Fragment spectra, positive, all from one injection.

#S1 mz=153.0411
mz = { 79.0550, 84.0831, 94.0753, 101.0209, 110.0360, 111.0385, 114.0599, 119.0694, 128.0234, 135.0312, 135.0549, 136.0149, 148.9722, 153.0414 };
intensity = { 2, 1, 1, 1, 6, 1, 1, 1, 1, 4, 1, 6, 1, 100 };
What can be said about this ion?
Likely formula C5H4N4O2 ([M+H]+, ion C5H5N4O2+). Confidence 0.92. RT = 28 s.
Ranked candidates for C5H4N4O2 [M+H]+: Oxypurinol, O=c1nc2[nH][nH]cc-2c(=O)[nH]1 0.39; 6-amino-2,4-dioxopyrimidine-1-carbonitrile, N#Cn1c(N)cc(=O)[nH]c1=O 0.06; other 0.55
Peaks: 153.0414 C5H5N4O2+ (precursor); 135.0312 C5H3N4O+ (H2O lost); 110.0360 C4H4N3O+ (HNCO lost)

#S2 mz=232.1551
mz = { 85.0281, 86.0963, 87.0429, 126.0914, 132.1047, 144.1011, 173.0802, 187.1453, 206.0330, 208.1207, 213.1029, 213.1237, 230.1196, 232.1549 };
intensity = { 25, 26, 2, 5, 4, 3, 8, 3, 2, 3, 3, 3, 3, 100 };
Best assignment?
Fragments are those of a acylcarnitine. Mass fits CAR 4:0, C11H21NO4, as [M+H]+. RT = 99 s.
Peaks: 232.1549 C11H22NO4+ (precursor); 173.0802 C8H13O4+ (C3H9N lost); 126.0914 C7H12NO+; 86.0963 C5H12N+; 85.0281 C4H5O2+

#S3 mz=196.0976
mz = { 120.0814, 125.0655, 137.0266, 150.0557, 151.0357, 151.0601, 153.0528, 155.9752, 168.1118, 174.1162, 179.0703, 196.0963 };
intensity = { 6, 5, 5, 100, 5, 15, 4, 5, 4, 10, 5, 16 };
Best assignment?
Likely formula C10H13NO3 ([M+H]+, ion C10H14NO3+). Confidence 0.95. RT = 103 s.
Peaks: 196.0963 C10H14NO3+ (precursor); 179.0703 C10H11O3+ (NH3 lost); 150.0557 C8H8NO2+ (C2H6O lost); 120.0814 C8H10N+ (C2H4O3 lost)

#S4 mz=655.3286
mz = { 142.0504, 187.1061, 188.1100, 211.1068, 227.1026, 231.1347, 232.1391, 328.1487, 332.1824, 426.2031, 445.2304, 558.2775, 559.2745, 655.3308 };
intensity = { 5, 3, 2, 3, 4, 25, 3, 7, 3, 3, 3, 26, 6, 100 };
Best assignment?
Likely formula C29H46N6O11 ([M+H]+, ion C29H47N6O11+). Confidence 0.92. RT = 107 s.
Ranked candidates for C29H46N6O11 [M+H]+: CC(C)C(NC(=O)C1CC(O)CN1C(=O)C(NC(=O)C1CC(O)CN1C(=O)C1CC(O)CN1C(=O)C1CCCN1)C(C)O)C(=O)O (in silico) 0.16; other 0.84
Peaks: 655.3308 C29H47N6O11+ (precursor); 558.2775 C24H40N5O10+ (C5H7NO lost); 445.2304 C19H33N4O8+; 332.1824 C14H26N3O6+; 227.1026 C10H15N2O4+; 142.0504 C6H8NO3+

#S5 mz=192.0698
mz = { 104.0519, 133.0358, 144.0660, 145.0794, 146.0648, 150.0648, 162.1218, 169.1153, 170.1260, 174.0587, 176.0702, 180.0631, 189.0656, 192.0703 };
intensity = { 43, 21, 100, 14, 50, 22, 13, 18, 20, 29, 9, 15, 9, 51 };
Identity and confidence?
Likely formula C7H13NO3S ([M+H]+, ion C7H14NO3S+). Likely class: Carboxylic acids and derivatives. Confidence 0.99. RT = 113 s.
Ranked candidates for C7H13NO3S [M+H]+: N-acetyl-dl-methionine, CSCCC(NC(C)=O)C(=O)O 0.35; 2-(butanoylamino)-3-sulfanylpropanoic acid, CCCC(=O)NC(CS)C(=O)O 0.07; other 0.58
Peaks: 192.0703 C7H14NO3S+ (precursor); 174.0587 C7H12NO2S+ (H2O lost); 146.0648 C6H12NOS+ (CH2O2 lost); 144.0660 C6H10NO3+ (CH4S lost)

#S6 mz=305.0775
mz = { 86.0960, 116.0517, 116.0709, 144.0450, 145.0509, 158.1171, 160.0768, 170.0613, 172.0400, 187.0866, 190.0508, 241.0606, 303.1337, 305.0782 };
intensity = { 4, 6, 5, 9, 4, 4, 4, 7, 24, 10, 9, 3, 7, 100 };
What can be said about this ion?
Likely formula C14H12N2O6 ([M+H]+, ion C14H13N2O6+). Likely class: Carboxylic acids and derivatives. Confidence 0.91. RT = 119 s.
Ranked candidates for C14H12N2O6 [M+H]+: 2-(2-oxo-1,2-dihydroquinoline-4-carboxamido)succinic acid, O=C(O)CC(NC(=O)c1cc(O)nc2ccccc12)C(=O)O 0.29; other 0.71
Peaks: 305.0782 C14H13N2O6+ (precursor); 241.0606 C13H9N2O3+ (CH2O2 + H2O lost); 190.0508 C10H8NO3+; 187.0866 C11H11N2O+; 172.0400 C10H6NO2+; 170.0613 C11H8NO+; 160.0768 C10H10NO+; 144.0450 C9H6NO+

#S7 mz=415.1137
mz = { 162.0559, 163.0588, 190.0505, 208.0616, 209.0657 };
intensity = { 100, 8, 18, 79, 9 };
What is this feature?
Ion formula C20H19N2O8+; adduct and structure open. Confidence 0.98. RT = 122 s.
Peaks: 208.0616 C10H10NO4+; 190.0505 C10H8NO3+; 162.0559 C9H8NO2+

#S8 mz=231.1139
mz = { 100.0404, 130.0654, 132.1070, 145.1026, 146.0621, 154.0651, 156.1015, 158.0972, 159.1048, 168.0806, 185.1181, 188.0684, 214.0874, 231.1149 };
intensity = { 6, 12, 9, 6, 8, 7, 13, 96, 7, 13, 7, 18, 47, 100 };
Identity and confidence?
Level 3: C13H14N2O2 | [M+H]+ | Tetrahydroharman-3-carboxylic acid or isomer | c12ccccc1[nH]c1c2CC(C(=O)O)NC1C. (Alkaloids and derivatives > Harmala alkaloids). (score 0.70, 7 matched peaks). RT = 126 s.
Peaks: 231.1149 C13H15N2O2+ (precursor); 214.0874 C13H12NO2+ (NH3 lost); 168.0806 C12H10N+ (CH5NO2 lost); 158.0972 C11H12N+ (C2H3NO2 lost); 154.0651 C11H8N+ (C2H7NO2 lost); 130.0654 C9H8N+

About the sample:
Sample origin: Mus musculus
Acquired on: maXis
Preparation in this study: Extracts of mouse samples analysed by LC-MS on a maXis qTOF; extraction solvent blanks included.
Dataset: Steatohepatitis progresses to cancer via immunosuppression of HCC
